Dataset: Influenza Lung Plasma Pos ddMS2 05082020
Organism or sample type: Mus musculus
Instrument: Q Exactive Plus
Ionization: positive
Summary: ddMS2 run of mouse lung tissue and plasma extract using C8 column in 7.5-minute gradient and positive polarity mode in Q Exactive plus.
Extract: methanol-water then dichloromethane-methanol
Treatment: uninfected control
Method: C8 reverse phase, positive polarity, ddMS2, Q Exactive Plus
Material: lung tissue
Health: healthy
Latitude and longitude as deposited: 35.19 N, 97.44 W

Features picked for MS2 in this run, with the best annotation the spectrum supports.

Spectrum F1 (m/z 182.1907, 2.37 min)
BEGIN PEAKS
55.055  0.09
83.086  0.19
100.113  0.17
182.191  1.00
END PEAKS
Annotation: Ion formula C12H24N+; adduct and structure open. (p = 1.00)

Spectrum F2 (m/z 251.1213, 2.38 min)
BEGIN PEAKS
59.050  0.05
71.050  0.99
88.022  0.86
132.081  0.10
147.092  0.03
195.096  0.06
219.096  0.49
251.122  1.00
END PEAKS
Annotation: Level 4: C13H18N2OS | [M+H]+.

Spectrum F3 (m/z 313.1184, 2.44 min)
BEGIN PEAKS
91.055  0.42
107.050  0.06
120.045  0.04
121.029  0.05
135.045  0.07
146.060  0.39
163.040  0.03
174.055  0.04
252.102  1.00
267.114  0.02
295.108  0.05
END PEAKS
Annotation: Ion formula probably C17H17N2O4+. (p = 0.54)

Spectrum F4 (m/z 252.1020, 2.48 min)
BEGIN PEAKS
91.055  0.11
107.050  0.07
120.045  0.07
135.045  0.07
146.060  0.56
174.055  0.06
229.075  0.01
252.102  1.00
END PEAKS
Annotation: Ion formula C16H14NO2+; adduct and structure open. (p = 0.99)

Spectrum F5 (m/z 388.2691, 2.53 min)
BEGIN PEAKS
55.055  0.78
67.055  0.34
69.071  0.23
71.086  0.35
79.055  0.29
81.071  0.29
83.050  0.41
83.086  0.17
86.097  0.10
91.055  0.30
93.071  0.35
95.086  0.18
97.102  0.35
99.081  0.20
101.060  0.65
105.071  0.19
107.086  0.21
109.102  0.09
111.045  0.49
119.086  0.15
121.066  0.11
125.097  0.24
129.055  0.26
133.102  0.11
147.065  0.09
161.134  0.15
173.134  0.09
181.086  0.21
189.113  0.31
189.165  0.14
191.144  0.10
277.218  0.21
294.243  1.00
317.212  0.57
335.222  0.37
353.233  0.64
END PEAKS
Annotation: Ion formula C20H38NO6+; adduct and structure open. (p = 1.00)

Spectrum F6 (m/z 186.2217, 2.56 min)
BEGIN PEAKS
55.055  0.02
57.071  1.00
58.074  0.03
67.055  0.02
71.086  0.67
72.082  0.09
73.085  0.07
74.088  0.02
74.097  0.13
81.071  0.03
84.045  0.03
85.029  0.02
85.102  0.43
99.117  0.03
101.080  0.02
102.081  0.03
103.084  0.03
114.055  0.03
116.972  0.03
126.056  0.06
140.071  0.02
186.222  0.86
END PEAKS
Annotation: Ion formula C12H28N+; adduct and structure open. (p = 1.00)

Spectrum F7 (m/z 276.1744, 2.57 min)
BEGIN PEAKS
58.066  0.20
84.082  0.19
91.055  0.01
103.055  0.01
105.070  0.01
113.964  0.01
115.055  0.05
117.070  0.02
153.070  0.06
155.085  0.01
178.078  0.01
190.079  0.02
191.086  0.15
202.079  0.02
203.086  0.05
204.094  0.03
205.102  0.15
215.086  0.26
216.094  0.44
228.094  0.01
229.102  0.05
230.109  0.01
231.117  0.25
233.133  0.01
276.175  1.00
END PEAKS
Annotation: Neutral formula C20H21N ([M+H]+); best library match cyclobenzaprine, SMILES CN(C)CCC=C1c2ccccc2C=Cc2ccccc21.

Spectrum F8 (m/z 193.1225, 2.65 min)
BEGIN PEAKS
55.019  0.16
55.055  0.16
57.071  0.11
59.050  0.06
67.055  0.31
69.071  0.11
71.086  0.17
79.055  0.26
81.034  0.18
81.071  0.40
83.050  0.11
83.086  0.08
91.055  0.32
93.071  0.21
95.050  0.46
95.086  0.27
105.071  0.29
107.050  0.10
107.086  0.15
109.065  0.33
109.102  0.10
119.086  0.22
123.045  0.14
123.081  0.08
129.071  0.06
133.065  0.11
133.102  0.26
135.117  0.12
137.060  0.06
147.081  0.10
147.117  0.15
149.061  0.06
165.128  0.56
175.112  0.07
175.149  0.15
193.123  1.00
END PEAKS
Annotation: Ion formula C12H17O2+; adduct and structure open. (p = 1.00)

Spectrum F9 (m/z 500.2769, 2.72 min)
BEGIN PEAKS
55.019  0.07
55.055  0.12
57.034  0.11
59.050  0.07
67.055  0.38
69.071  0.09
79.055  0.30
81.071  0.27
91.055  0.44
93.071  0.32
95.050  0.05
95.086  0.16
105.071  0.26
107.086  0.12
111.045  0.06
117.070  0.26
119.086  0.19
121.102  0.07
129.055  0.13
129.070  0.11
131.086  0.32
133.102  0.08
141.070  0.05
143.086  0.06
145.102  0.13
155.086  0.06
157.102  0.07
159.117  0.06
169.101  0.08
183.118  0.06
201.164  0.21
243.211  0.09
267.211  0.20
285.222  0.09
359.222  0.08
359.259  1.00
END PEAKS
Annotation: Fragments are those of a lysophosphatidylethanolamine. Mass fits LPE 20:5, C25H42NO7P, as [M+H]+. The chain is known only by its carbons and double bonds.

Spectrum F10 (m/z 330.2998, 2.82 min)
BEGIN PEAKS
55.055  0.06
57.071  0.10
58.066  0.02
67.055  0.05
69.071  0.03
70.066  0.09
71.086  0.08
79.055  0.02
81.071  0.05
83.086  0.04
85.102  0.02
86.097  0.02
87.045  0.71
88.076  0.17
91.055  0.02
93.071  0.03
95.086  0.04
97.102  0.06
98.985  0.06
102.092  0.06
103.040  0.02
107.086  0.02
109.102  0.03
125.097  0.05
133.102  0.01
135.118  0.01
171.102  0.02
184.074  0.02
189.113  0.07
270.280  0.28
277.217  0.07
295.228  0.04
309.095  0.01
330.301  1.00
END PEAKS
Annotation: Ion formula C19H40NO3+; adduct and structure open. (p = 0.99)

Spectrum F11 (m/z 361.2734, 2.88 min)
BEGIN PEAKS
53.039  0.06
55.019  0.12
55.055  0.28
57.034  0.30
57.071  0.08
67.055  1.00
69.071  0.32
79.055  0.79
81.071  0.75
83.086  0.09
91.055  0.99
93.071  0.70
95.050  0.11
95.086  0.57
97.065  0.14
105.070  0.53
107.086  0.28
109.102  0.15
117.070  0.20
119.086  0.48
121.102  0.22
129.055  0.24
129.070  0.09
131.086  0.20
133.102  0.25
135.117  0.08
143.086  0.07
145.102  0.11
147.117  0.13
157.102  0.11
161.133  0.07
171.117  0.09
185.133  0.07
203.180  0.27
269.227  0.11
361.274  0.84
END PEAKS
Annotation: Ion formula C23H37O3+; adduct and structure open. (p = 1.00)

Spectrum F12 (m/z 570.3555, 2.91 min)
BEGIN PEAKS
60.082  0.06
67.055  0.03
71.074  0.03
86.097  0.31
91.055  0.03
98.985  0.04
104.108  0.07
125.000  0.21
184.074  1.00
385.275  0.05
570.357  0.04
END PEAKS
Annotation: Fragments are those of a lysophosphatidylcholine. Mass fits LPC 22:5, C30H52NO7P, as [M+H]+. Double-bond position and branching are not determined.
